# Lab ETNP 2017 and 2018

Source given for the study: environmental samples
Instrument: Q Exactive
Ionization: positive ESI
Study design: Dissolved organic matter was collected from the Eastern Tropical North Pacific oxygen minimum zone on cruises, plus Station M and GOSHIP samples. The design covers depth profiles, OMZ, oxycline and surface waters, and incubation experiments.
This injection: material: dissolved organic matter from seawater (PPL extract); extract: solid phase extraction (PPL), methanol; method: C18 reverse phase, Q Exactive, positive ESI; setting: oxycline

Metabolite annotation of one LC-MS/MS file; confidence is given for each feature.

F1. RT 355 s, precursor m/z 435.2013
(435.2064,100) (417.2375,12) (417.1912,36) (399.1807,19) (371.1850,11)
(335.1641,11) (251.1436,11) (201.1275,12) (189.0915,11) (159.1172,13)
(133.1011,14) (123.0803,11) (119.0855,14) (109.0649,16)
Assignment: Unassigned.

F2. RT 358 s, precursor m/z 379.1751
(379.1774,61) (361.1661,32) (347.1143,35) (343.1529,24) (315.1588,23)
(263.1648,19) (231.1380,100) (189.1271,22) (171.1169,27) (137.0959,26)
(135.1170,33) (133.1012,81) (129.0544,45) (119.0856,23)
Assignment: Likely formula C20H26O7 ([M+H]+, ion C20H27O7+). (p = 0.87).
Peak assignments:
119.0856: C9H11+
129.0544: C6H9O3+
133.1012: C10H13+
135.1170: C10H15+
137.0959: C9H13O+
171.1169: C13H15+
189.1271: C13H17O+ loss of C7H10O6
231.1380: C15H19O2+ loss of C5H8O5
263.1648: C16H23O3+ loss of C4H4O4
315.1588: C19H23O4+ loss of CH2O2 + H2O
343.1529: C20H23O5+ loss of 2 H2O
379.1774: precursor

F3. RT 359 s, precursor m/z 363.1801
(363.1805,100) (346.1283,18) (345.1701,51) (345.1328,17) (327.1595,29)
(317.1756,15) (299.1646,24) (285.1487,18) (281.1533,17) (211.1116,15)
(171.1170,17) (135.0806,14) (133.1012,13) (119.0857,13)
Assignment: Likely formula C20H26O6 ([M+H]+, ion C20H27O6+). (p = 0.83).
Peak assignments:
119.0857: C9H11+
133.1012: C10H13+
135.0806: C9H11O+
171.1170: C13H15+ loss of C7H12O6
211.1116: C15H15O+ loss of C5H12O5
281.1533: C19H21O2+ loss of CH6O4
285.1487: C18H21O3+ loss of C2H6O3
299.1646: C19H23O3+ loss of CH2O2 + H2O
317.1756: C19H25O4+ loss of CH2O2
327.1595: C20H23O4+ loss of 2 H2O
345.1701: C20H25O5+ loss of H2O
363.1805: precursor

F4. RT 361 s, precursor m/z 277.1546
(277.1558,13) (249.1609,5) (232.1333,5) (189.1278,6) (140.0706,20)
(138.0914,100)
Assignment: Ion formula probably C15H21N2O3+. (p = 0.78).
Peak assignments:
138.0914: C8H12NO+ loss of C7H9NO2
140.0706: C7H10NO2+ loss of C8H11NO
189.1278: C13H17O+ loss of C2H4N2O2
232.1333: C14H18NO2+ loss of CH3NO
277.1558: precursor

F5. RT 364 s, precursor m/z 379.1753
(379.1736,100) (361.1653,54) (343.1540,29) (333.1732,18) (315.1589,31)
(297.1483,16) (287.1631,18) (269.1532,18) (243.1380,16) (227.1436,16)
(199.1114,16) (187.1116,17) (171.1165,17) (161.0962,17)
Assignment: Likely formula C20H26O7 ([M+H]+, ion C20H27O7+). (p = 0.92).
Chance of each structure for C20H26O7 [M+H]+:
Chaparrinone, CC1=CC(=O)C(O)C2(C)C1CC1OC(=O)CC3C(C)C(O)C4(O)OCC13C42: 0.15
Abyssomicin V, CC1CC(C)C(=O)C2=C3OC4(C)C(CO)CC3(OC2=O)C(CCC1=O)C4O: 0.04
other: 0.81
Peak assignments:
161.0962: C11H13O+
171.1165: C13H15+
187.1116: C13H15O+ loss of C7H12O6
199.1114: C14H15O+ loss of C6H12O6
227.1436: C16H19O+ loss of C4H8O6
243.1380: C16H19O2+ loss of C4H8O5
269.1532: C18H21O2+ loss of C2H6O5
287.1631: C18H23O3+ loss of C2H4O4
297.1483: C19H21O3+ loss of CH6O4
315.1589: C19H23O4+ loss of CH2O2 + H2O
343.1540: C20H23O5+ loss of 2 H2O
361.1653: C20H25O6+ loss of H2O
379.1736: precursor
